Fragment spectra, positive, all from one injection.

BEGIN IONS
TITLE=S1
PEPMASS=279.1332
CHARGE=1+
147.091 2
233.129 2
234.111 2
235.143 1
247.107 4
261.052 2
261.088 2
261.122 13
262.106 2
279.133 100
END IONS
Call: The ion is C14H19N2O4+. tR 2.6 min.
Peaks: 279.133: C14H19N2O4+ (precursor); 262.106: C14H16NO4+; 261.122: C14H17N2O3+; 247.107: C13H15N2O3+; 235.143: C13H19N2O2+; 234.111: C13H16NO3+; 147.091: C9H11N2+

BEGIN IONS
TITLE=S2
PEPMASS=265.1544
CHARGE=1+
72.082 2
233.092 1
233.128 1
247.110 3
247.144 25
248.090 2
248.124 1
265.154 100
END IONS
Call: The ion is C14H21N2O3+. tR 2.8 min.
Peaks: 265.154: C14H21N2O3+ (precursor); 247.144: C14H19N2O2+; 233.128: C13H17N2O2+
Structure candidates for C14H20N2O3 [M+H]+, most likely first: CC(C)C(NC(=O)CNCc1ccccc1)C(=O)O, p=0.05; Phenylalanylvaline, CC(C)C(NC(=O)C(N)Cc1ccccc1)C(=O)O, p=0.04; Valylphenylalanine, CC(C)C(N)C(=O)NC(Cc1ccccc1)C(=O)O, p=0.04; other, p=0.87

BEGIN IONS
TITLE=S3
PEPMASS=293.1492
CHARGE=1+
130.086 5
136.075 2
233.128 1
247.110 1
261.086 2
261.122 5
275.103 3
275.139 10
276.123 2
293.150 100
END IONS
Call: Not annotated. tR 2.9 min.

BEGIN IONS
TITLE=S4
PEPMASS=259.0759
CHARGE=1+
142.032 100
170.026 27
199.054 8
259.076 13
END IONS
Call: C10H15N2O4S+; most likely C10H14N2O4S as [M+H]+. No structure assigned. Likely class: Carboxylic acids and derivatives. tR 3.2 min.
Peaks: 259.076: C10H15N2O4S+ (precursor); 170.026: C7H8NO2S+; 142.032: C6H8NOS+

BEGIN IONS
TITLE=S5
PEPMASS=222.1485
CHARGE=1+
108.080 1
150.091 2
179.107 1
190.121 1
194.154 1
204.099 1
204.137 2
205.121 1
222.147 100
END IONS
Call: The ion is C13H20NO2+. tR 3.2 min.
Peaks: 222.147: C13H20NO2+ (precursor); 205.121: C13H17O2+; 204.137: C13H18NO+; 190.121: C12H16NO+; 150.091: C9H12NO+; 108.080: C7H10N+

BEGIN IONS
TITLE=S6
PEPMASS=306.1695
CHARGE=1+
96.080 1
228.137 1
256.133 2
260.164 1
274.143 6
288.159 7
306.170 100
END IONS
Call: C17H24NO4+; most likely C17H23NO4 as [M+H]+. No structure assigned. tR 3.3 min.
Peaks: 306.170: C17H24NO4+ (precursor); 288.159: C17H22NO3+; 274.143: C16H20NO3+; 260.164: C16H22NO2+; 256.133: C16H18NO2+; 228.137: C15H18NO+; 96.080: C6H10N+
Structure candidates for C17H23NO4 [M+H]+, most likely first: COC1CC=C2CCN3CCCC4(O)COC(=O)C=C4C23C1, p=0.21; COC1CC=C2CCN3CCCC4(CO)OC(=O)C=C4C23C1, p=0.06; CCC1=CC2CC3(OC(=O)C=C13)C1CCC(C(OC)OC)N21, p=0.04; COC(=O)CCC1CC2=CC(=O)OC23CC1N1CCCCC13 (in silico), p=0.03; other, p=0.66

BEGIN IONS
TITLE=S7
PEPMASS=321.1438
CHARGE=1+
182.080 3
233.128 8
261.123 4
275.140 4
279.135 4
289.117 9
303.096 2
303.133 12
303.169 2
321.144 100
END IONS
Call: The ion is C16H21N2O5+. tR 3.4 min.
Peaks: 321.144: C16H21N2O5+ (precursor); 303.133: C16H19N2O4+; 289.117: C15H17N2O4+; 261.123: C14H17N2O3+; 233.128: C13H17N2O2+; 182.080: C9H12NO3+

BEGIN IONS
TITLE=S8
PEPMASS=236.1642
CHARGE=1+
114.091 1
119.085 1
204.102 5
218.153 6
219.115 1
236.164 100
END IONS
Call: The ion is C14H22NO2+. tR 3.5 min.
Peaks: 236.164: C14H22NO2+ (precursor); 218.153: C14H20NO+; 119.085: C9H11+; 114.091: C6H12NO+

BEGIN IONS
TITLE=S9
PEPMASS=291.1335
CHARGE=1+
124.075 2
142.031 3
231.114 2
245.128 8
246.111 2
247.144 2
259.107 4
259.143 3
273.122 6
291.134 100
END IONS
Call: The ion is C15H19N2O4+. tR 3.5 min.
Peaks: 291.134: C15H19N2O4+ (precursor); 273.122: C15H17N2O3+; 259.107: C14H15N2O3+; 247.144: C14H19N2O2+; 246.111: C14H16NO3+; 245.128: C14H17N2O2+; 124.075: C7H10NO+

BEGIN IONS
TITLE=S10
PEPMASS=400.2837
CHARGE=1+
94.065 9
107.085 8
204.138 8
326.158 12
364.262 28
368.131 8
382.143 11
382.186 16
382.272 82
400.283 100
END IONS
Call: The ion is C25H38NO3+. tR 3.7 min.
Peaks: 400.283: C25H38NO3+ (precursor); 382.272: C25H36NO2+; 364.262: C25H34NO+; 204.138: C13H18NO+; 107.085: C8H11+; 94.065: C6H8N+

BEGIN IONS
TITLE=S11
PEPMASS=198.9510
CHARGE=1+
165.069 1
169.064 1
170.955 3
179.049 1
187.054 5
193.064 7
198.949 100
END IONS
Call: No confident match or formula. tR 4.0 min.

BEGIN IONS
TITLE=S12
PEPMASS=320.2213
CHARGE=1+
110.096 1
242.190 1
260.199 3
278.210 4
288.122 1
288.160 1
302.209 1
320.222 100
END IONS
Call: The ion is C19H30NO3+. tR 4.1 min.
Peaks: 320.222: C19H30NO3+ (precursor); 302.209: C19H28NO2+; 278.210: C17H28NO2+; 260.199: C17H26NO+; 242.190: C17H24N+; 110.096: C7H12N+

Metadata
Source given for the study: environmental samples
Mass spectrometer: LTQ Orbitrap Elite
Setting: coastal pier, diel sampling
Material: seawater dissolved organic matter
Extract: PPL solid-phase extraction
Method: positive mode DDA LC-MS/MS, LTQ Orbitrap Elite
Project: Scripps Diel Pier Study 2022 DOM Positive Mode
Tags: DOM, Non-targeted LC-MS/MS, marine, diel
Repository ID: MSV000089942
